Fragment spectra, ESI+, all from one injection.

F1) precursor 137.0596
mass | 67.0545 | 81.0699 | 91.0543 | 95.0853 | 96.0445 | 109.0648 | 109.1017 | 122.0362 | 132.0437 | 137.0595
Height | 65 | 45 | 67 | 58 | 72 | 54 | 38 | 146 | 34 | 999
ann | C5H7+ (C3H2O2 lost) | C6H9+ (C2O2 lost) | C7H7+ (CH2O2 lost) | - | - | C7H9O+ (CO lost) | - | C7H6O2+• | - | C8H9O2+ (precursor)
Call: Ion formula C8H9O2+; adduct and structure open. It comes off at 4.5 min.
Structure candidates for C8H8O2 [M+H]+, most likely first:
  2-oxabicyclo[3.2.2]nona-1(7),5,8-trien-3-ol, OC1Cc2ccc(cc2)O1 (11%)
  2,5-dimethyl-7-oxabicyclo[4.1.0]hepta-1(6),2,4-trien-3-ol, Cc1cc(O)c(C)c2c1O2 (8%)
  4,7-dimethyl-6-oxabicyclo[3.1.1]hepta-1,3,5(7)-trien-2-ol, Cc1cc(O)c2c(C)c1O2 (6%)
  2,4-dimethyl-7-oxabicyclo[4.1.0]hepta-1(6),2,4-trien-3-ol, Cc1cc2c(c(C)c1O)O2 (5%)
  something else (70%)

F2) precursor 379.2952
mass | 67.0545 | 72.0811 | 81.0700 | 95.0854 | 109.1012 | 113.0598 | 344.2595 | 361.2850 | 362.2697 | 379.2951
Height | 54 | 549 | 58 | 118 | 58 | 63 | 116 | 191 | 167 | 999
ann | C5H7+ | C4H10N+ | C6H9+ | C7H11+ | C8H13+ | C6H9O2+ | C22H34NO2+ (H2O + NH3 lost) | C22H37N2O2+ (H2O lost) | C22H36NO3+ (NH3 lost) | C22H39N2O3+ (precursor)
Call: Likely formula C22H38N2O3 ([M+H]+, ion C22H39N2O3+). It comes off at 4.5 min.

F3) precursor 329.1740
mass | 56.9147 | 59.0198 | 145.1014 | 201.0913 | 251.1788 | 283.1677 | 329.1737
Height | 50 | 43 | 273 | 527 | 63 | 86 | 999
ann | - | - | C11H13+ | C13H13O2+ | C19H23+ (CH2O4 lost) | - | C20H25O4+ (precursor)
Call: Ion formula C20H25O4+; adduct and structure open. It comes off at 4.5 min.
Structure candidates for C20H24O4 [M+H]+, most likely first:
  COc1ccc(C2=CCCC(C)C=CC(C(=O)O)=CC2)c(OC)c1 (9%)
  CC12CCC3c4ccc(C(O)C(=O)O)cc4CCC3C1CCC2=O (7%)
  something else (84%)

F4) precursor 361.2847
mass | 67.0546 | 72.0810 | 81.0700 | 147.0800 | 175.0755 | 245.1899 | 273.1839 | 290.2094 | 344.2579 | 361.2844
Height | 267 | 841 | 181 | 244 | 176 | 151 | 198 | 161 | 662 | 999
ann | C5H7+ | C4H10N+ | C6H9+ | C10H11O+ | C11H11O2+ | C17H25O+ | C18H25O2+ (C4H12N2 lost) | - | C22H34NO2+ (NH3 lost) | C22H37N2O2+ (precursor)
Call: Ion formula C22H37N2O2+; adduct and structure open. It comes off at 4.6 min.

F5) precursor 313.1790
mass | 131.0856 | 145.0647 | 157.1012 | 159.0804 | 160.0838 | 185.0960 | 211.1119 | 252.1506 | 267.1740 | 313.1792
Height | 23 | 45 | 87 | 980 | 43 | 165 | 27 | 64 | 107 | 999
ann | - | C10H9O+ | C12H13+ | C11H11O+ | - | C13H13O+ | - | - | C19H23O+ (CH2O2 lost) | C20H25O3+ (precursor)
Call: Ion formula C20H25O3+; adduct and structure open. Class: Prenol lipids. It comes off at 4.6 min.

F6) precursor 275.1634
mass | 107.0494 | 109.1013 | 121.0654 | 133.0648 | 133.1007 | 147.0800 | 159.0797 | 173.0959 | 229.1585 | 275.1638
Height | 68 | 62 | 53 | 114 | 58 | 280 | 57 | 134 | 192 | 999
ann | C7H7O+ | C8H13+ | C8H9O+ | C9H9O+ | C10H13+ | C10H11O+ | C11H11O+ | C12H13O+ | C16H21O+ (CH2O2 lost) | C17H23O3+ (precursor)
Call: Ion formula C17H23O3+; adduct and structure open. Class: Prenol lipids. It comes off at 4.6 min.

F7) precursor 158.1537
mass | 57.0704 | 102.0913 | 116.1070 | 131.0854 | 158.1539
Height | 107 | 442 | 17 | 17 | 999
ann | C4H9+ | C5H12NO+ (C4H8 lost) | - | - | C9H20NO+ (precursor)
Call: Likely formula C9H19NO ([M+H]+, ion C9H20NO+). It comes off at 4.6 min.

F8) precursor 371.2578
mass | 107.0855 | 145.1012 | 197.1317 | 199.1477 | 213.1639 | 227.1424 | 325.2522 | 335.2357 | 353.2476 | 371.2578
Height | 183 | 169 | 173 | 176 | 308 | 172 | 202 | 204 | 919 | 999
ann | C8H11+ | C11H13+ | C15H17+ | C15H19+ | C16H21+ | C16H19O+ | C23H33O+ (CH2O2 lost) | C24H31O+ (2 H2O lost) | C24H33O2+ (H2O lost) | C24H35O3+ (precursor)
Call: Ion formula C24H35O3+; adduct and structure open. Class: Steroids and steroid derivatives. It comes off at 4.6 min.

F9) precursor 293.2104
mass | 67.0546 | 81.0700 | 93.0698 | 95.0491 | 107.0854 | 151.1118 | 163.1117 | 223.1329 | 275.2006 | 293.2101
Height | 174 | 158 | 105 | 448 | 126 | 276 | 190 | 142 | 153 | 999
ann | C5H7+ | C6H9+ | C7H9+ | C6H7O+ | C8H11+ | C10H15O+ | C11H15O+ | C13H19O3+ (C5H10 lost) | C18H27O2+ (H2O lost) | C18H29O3+ (precursor)
Call: Ion formula C18H29O3+; adduct and structure open. It comes off at 4.7 min.

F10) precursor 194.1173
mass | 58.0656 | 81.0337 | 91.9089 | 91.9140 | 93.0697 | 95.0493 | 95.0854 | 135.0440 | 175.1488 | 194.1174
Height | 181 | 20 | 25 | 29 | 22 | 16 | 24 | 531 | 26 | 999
ann | C3H8N+ | - | - | - | C7H9+ | - | C7H11+ (C4H5NO2 lost) | C8H7O2+ (C3H9N lost) | - | C11H16NO2+ (precursor)
Call: Ion formula C11H16NO2+; adduct and structure open. It comes off at 4.7 min.
Structure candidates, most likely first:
  (3-carboxyphenyl)methyl-trimethylazanium, C[N+](C)(C)Cc1cccc(C(=O)O)c1 as [M]+ (15%)
  3,4-Methylenedioxy-N-methylamphetamine (MDMA), CNC(C)Cc1ccc2c(c1)OCO2 as [M+H]+ (14%)
  (4-carboxyphenyl)methyl-trimethylazanium, C[N+](C)(C)Cc1ccc(C(=O)O)cc1 as [M]+ (9%)
  C[N+](C)(C)CC(=O)c1cccc(O)c1 as [M]+ (in silico) (3%)
  something else (59%)

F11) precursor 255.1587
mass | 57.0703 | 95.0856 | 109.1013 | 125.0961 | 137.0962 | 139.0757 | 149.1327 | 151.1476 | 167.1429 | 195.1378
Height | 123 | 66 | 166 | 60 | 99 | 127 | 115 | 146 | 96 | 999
ann | C4H9+ | C7H11+ | C8H13+ | C8H13O+ | C9H13O+ | C8H11O2+ | C11H17+ | C11H19+ | C11H19O+ (C3H4O3 lost) | C12H19O2+ (C2H4O2 lost)
Call: Likely formula C14H22O4 ([M+H]+, ion C14H23O4+). It comes off at 4.8 min.

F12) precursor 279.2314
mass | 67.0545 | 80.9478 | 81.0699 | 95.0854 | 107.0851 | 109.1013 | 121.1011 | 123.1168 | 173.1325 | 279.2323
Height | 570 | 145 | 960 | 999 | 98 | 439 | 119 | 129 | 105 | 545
ann | C5H7+ | - | C6H9+ | C7H11+ | C8H11+ | C8H13+ | C9H13+ | C9H15+ | - | C18H31O2+ (precursor)
Call: Ion formula C18H31O2+; adduct and structure open. Class: Fatty Acyls. It comes off at 4.9 min.

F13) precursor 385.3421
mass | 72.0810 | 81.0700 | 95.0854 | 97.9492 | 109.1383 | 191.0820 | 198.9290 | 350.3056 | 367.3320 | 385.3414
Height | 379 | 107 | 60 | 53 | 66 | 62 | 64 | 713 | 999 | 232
ann | C4H10N+ | C6H9+ | C7H11+ | - | - | - | - | C22H40NO2+ (H2O + NH3 lost) | C22H43N2O2+ (H2O lost) | C22H45N2O3+ (precursor)
Call: Likely formula C22H44N2O3 ([M+H]+, ion C22H45N2O3+). It comes off at 4.9 min.

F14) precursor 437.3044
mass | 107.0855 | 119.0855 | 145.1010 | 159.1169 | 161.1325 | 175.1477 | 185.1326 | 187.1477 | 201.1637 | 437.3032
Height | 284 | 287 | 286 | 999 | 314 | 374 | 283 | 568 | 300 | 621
ann | C8H11+ | C9H11+ | C11H13+ | C12H15+ | C12H17+ | C13H19+ | C14H17+ | C14H19+ | C15H21+ | C29H41O3+ (precursor)
Call: Ion formula C29H41O3+; adduct and structure open. It comes off at 4.9 min.

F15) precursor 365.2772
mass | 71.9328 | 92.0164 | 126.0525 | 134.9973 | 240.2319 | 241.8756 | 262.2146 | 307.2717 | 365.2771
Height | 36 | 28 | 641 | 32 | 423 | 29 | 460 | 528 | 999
ann | - | - | C4H9NNaO2+ | - | C15H30NO+ | - | C15H29NNaO+ | C17H36N2NaO+ (C2H2O2 lost) | C19H38N2NaO3+ (precursor)
Call: Lauramidopropyl betaine, CCCCCCCCCCCC(=O)NCCC[N+](C)(C)CC(=O)[O-] or a close isomer (C19H38N2O3, [M+Na]+). Class: Carboxylic acids and derivatives. It comes off at 4.9 min.
Structure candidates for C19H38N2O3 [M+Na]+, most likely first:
  Lauramidopropyl betaine, CCCCCCCCCCCC(=O)NCCC[N+](C)(C)CC(=O)[O-] (94%)
  something else (6%)

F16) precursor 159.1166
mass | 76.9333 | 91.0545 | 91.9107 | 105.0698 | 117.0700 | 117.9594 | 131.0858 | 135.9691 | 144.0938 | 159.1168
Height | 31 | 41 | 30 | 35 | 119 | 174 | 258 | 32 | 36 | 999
ann | - | C7H7+ (C5H8 lost) | - | C8H9+ (C4H6 lost) | C9H9+ (C3H6 lost) | - | C10H11+ (C2H4 lost) | - | C11H12+• | C12H15+ (precursor)
Call: Ion formula C12H15+; adduct and structure open. It comes off at 4.9 min.

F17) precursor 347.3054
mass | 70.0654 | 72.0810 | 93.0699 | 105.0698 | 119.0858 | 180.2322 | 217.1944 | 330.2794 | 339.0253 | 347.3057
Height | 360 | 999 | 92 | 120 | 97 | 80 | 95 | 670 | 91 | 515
ann | C4H8N+ | C4H10N+ | C7H9+ | C8H9+ | C9H11+ | - | C16H25+ | C22H36NO+ (NH3 lost) | - | C22H39N2O+ (precursor)
Call: Ion formula C22H39N2O+; adduct and structure open. It comes off at 4.9 min.

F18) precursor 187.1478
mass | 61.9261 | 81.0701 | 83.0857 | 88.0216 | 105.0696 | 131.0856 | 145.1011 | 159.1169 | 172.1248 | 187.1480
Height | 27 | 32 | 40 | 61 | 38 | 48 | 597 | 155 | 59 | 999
ann | - | C6H9+ | C6H11+ | - | C8H9+ (C6H10 lost) | C10H11+ (C4H8 lost) | C11H13+ (C3H6 lost) | C12H15+ (C2H4 lost) | - | C14H19+ (precursor)
Call: Ion formula C14H19+; adduct and structure open. It comes off at 4.9 min.

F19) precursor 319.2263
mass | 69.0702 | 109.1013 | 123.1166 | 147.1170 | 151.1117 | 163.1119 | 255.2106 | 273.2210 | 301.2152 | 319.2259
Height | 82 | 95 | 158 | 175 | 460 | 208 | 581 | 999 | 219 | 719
ann | - | C8H13+ | C9H15+ | C11H15+ | C10H15O+ | C11H15O+ | C19H27+ (CH2O2 + H2O lost) | C19H29O+ (CH2O2 lost) | C20H29O2+ (H2O lost) | C20H31O3+ (precursor)
Call: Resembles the [M+H-H2O]+ spectrum of 7-hydroxy-1,4a-dimethyl-9-oxo-7-propan-2-yl-2,3,4,4b,5,6,10,10a-octahydrophenanthrene-1-carboxylic acid (CC(C)C1(O)C=C2C(=O)CC3C(C)(C(=O)O)CCCC3(C)C2CC1, m/z 317.2111); the precursor differs by +H2. Ion formula C20H31O3+. The link is tentative. It comes off at 5.0 min.

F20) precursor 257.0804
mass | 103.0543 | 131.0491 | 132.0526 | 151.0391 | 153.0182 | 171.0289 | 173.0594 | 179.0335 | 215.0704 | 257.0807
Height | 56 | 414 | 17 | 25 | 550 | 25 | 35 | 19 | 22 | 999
ann | C8H7+ | C9H7O+ | - | C8H7O3+ | C7H5O4+ | - | C11H9O2+ (C4H4O2 lost) | C9H7O4+ (*C1CC(=O)c2c(O)cc(O)cc2O1) | C13H11O3+ (C2H2O lost) | C15H13O4+ (precursor)
Call: Level 2: Pinocembrin | C15H12O4 | [M+H]+ | O=C1CC(c2ccccc2)Oc2cc(O)cc(O)c21 Stereochemistry is not determined. (Phenylpropanoids and polyketides / Flavonoids). It comes off at 5.1 min.

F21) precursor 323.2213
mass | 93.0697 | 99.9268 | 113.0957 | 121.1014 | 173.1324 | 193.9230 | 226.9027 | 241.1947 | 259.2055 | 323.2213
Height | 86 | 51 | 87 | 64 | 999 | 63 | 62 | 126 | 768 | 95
ann | C7H9+ | - | C7H13O+ | C9H13+ | C13H17+ | - | - | C18H25+ (CH6O4 lost) | C18H27O+ (CH2O2 + H2O lost) | C19H31O4+ (precursor)
Call: Likely formula C19H30O4 ([M+H]+, ion C19H31O4+). It comes off at 5.1 min.

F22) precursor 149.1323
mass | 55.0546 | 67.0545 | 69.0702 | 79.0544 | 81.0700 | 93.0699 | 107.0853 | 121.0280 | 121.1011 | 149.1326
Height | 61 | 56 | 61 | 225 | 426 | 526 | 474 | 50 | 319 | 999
ann | C4H7+ (C7H10 lost) | C5H7+ (C6H10 lost) | C5H9+ (C6H8 lost) | C6H7+ (C5H10 lost) | C6H9+ (C5H8 lost) | C7H9+ (C4H8 lost) | C8H11+ (C3H6 lost) | - | C9H13+ (C2H4 lost) | C11H17+ (precursor)
Call: Ion formula C11H17+; adduct and structure open. It comes off at 5.1 min.

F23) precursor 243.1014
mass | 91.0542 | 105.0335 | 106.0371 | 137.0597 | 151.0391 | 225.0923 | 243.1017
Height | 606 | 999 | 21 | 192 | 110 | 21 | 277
ann | C7H7+ | C7H5O+ | - | C8H9O2+ | C8H7O3+ (C7H8 lost) | - | C15H15O3+ (precursor)
Call: Ion formula C15H15O3+; adduct and structure open. It comes off at 5.1 min.

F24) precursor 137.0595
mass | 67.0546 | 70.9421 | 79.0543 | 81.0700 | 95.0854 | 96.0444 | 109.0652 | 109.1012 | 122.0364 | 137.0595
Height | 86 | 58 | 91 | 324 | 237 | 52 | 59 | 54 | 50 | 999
ann | C5H7+ (C3H2O2 lost) | - | C6H7+ (C2H2O2 lost) | C6H9+ (C2O2 lost) | - | - | C7H9O+ (CO lost) | - | C7H6O2+• | C8H9O2+ (precursor)
Call: Ion formula C8H9O2+; adduct and structure open. It comes off at 5.2 min.

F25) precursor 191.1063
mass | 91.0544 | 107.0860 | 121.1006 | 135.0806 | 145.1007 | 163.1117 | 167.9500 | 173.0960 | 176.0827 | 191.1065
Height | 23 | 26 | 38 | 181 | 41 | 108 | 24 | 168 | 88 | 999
ann | C7H7+ | C8H11+ (C4H4O2 lost) | C9H13+ (C3H2O2 lost) | C9H11O+ (C3H4O lost) | C11H13+ (CH2O2 lost) | C11H15O+ (CO lost) | - | C12H13O+ (H2O lost) | C11H12O2+• | C12H15O2+ (precursor)
Call: Ion formula C12H15O2+; adduct and structure open. It comes off at 5.2 min.

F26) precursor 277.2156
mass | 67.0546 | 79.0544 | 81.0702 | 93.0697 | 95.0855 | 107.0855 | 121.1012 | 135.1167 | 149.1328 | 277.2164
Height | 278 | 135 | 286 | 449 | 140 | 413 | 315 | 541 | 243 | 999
ann | C5H7+ | C6H7+ | C6H9+ | C7H9+ | C7H11+ | C8H11+ | C9H13+ | C10H15+ | C11H17+ | C18H29O2+ (precursor)
Call: Ion formula C18H29O2+; adduct and structure open. Class: Fatty Acyls. It comes off at 5.3 min.

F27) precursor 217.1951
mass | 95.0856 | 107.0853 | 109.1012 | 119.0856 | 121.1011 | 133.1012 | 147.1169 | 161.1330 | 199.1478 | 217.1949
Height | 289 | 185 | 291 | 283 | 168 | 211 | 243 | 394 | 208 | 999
ann | C7H11+ | C8H11+ | C8H13+ | C9H11+ (C7H14 lost) | C9H13+ (C7H12 lost) | C10H13+ (C6H12 lost) | C11H15+ (C5H10 lost) | C12H17+ (C4H8 lost) | - | C16H25+ (precursor)
Call: Ion formula C16H25+; adduct and structure open. It comes off at 5.3 min.

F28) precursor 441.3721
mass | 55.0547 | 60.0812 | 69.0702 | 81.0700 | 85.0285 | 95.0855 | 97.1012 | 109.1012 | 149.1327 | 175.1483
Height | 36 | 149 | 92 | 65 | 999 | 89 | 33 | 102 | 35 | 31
ann | - | - | C5H9+ | C6H9+ | C4H5O2+ | C7H11+ | - | C8H13+ | - | -
Call: Ion formula C30H49O2+; adduct and structure open. Class: Prenol lipids. It comes off at 5.3 min.

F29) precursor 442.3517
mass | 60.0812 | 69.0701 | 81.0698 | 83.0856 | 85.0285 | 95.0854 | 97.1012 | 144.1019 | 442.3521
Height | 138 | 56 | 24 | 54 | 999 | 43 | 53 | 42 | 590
ann | C3H10N+ | C5H9+ | - | C6H11+ | C4H5O2+ | C7H11+ | C7H13+ | C7H14NO2+ | C25H48NO5+ (precursor)
Call: acylcarnitine; CAR 18:1;O; C25H47NO5; [M+H]+. It comes off at 5.3 min.

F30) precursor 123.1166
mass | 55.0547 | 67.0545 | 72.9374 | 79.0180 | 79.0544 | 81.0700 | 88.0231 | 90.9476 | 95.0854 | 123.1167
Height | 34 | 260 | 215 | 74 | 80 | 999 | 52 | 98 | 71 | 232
ann | - | C5H7+ (C4H8 lost) | - | - | C6H7+ (C3H8 lost) | C6H9+ (C3H6 lost) | - | - | C7H11+ (C2H4 lost) | C9H15+ (precursor)
Call: Ion formula C9H15+; adduct and structure open. It comes off at 5.3 min.

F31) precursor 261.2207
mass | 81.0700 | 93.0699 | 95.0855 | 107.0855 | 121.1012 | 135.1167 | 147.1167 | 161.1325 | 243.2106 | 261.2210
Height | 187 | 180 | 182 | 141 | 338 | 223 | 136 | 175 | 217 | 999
ann | C6H9+ | C7H9+ | C7H11+ | C8H11+ | C9H13+ | C10H15+ | C11H15+ | C12H17+ | C18H27+ (H2O lost) | C18H29O+ (precursor)
Call: Ion formula C18H29O+; adduct and structure open. It comes off at 5.3 min.

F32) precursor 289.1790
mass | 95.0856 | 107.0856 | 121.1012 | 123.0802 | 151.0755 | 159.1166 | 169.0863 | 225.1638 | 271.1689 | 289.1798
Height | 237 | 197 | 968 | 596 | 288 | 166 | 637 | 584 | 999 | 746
ann | C7H11+ | C8H11+ | C9H13+ | C8H11O+ | C9H11O2+ | C12H15+ | C9H13O3+ | C17H21+ (CH2O2 + H2O lost) | C18H23O2+ (H2O lost) | C18H25O3+ (precursor)
Call: Ion formula C18H25O3+; adduct and structure open. It comes off at 5.4 min.

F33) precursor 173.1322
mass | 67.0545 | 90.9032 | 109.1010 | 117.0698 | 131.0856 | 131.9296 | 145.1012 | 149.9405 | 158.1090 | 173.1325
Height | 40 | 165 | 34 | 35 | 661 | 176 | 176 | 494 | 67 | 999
ann | C5H7+ | - | C8H13+ (C5H4 lost) | C9H9+ (C4H8 lost) | C10H11+ (C3H6 lost) | - | C11H13+ (C2H4 lost) | - | C12H14+• | C13H17+ (precursor)
Call: Ion formula C13H17+; adduct and structure open. It comes off at 5.4 min.
Structure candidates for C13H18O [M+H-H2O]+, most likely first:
  4,6,7-trimethyl-1,2,3,4-tetrahydronaphthalen-1-ol, Cc1cc2c(cc1C)C(O)CCC2C (10%)
  2,2,4,7-tetramethyl-1,3-dihydroinden-1-ol, Cc1ccc(C)c2c1CC(C)(C)C2O (4%)
  something else (86%)

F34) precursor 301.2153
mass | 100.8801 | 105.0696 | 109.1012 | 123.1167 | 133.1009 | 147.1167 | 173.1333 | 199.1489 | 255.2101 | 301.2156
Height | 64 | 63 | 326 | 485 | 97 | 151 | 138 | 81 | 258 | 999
ann | - | C8H9+ | C8H13+ | C9H15+ | C10H13+ | C11H15+ | C13H17+ | C15H19+ | C19H27+ (CH2O2 lost) | C20H29O2+ (precursor)
Call: Ion formula C20H29O2+; adduct and structure open. Class: Prenol lipids. It comes off at 5.4 min.
Structure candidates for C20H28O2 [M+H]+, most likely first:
  Grandiflorenic acid, C=C1CC23CCC4C(C)(C(=O)O)CCCC4(C)C2=CCC1C3 (8%)
  C=C(C)C1=CC2=CCC3C(C)(C(=O)O)CCCC3(C)C2CC1 (8%)
  C=CC1=C2C=CC3C(C)(C(=O)O)CCCC3(C)C2CCC1C (7%)
  C=C1CC2C1CC=C1C2CCC2C(C)(C(=O)O)CCCC12C (3%)
  something else (74%)

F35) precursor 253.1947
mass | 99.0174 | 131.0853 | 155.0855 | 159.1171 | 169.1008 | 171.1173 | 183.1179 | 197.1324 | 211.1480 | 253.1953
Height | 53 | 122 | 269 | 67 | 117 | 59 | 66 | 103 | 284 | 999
ann | - | C10H11+ | C12H11+ (C7H14 lost) | C12H15+ (C7H10 lost) | C13H13+ (C6H12 lost) | C13H15+ (C6H10 lost) | - | C15H17+ (C4H8 lost) | C16H19+ (C3H6 lost) | C19H25+ (precursor)
Call: Ion formula C19H25+; adduct and structure open. It comes off at 5.4 min.

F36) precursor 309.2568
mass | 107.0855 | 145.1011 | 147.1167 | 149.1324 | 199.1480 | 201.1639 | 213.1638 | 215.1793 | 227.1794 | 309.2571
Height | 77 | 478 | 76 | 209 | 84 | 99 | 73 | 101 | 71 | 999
ann | C8H11+ | C11H13+ | C11H15+ | C11H17+ | C15H19+ | C15H21+ | C16H21+ (C7H12 lost) | C16H23+ (C7H10 lost) | C17H23+ (C6H10 lost) | C23H33+ (precursor)
Call: Ion formula C23H33+; adduct and structure open. May be an in-source fragment. It comes off at 5.4 min.

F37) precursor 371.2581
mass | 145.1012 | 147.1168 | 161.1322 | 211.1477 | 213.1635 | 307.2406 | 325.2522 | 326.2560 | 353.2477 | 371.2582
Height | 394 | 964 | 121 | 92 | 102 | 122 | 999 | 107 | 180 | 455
ann | C11H13+ | C11H15+ | C12H17+ | C16H19+ | C16H21+ | - | C23H33O+ (CH2O2 lost) | - | C24H33O2+ (H2O lost) | C24H35O3+ (precursor)
Call: Ion formula C24H35O3+; adduct and structure open. Class: Steroids and steroid derivatives. It comes off at 5.5 min.

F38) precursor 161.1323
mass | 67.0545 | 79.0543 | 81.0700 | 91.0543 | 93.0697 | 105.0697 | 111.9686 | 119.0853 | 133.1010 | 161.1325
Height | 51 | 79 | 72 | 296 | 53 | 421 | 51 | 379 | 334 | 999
ann | C5H7+ (C7H10 lost) | C6H7+ (C6H10 lost) | C6H9+ (C6H8 lost) | C7H7+ (C5H10 lost) | C7H9+ (C5H8 lost) | C8H9+ (C4H8 lost) | - | C9H11+ (C3H6 lost) | C10H13+ (C2H4 lost) | C12H17+ (precursor)
Call: Ion formula C12H17+; adduct and structure open. It comes off at 5.5 min.
Structure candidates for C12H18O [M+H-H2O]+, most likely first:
  CC1(C)C2CC=C(C3(O)CC3)C1C2 (6%)
  2-ethenyl-6-ethylidenebicyclo[2.2.2]octan-2-ol, C=CC1(O)CC2CCC1C(=CC)C2 (6%)
  something else (88%)

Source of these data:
Organism: Mus musculus
Mass spectrometer: Q Exactive
Study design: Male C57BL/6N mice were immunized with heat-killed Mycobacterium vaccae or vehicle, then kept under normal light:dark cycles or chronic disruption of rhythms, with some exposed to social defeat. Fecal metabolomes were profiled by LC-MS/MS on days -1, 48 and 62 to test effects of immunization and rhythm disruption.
Preparation in this study: Fecal pellets extracted in 50% methanol with bead homogenization, dried and resuspended in 50% methanol with sulfadimethoxine. Injected 5 uL on a C18 Kinetex column, water/acetonitrile with formic acid, Q Exactive positive mode DDA.
Time: day 48
Material: feces
Strain: C57BL/6N
Treatment: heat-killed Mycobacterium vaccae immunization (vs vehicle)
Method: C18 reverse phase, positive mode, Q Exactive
Social defeat: SD
Latitude and longitude as deposited: 40.10 N, 107.25 W
Setting: chronic disruption of rhythms
Data set: ONR Primary - Stool
Accession: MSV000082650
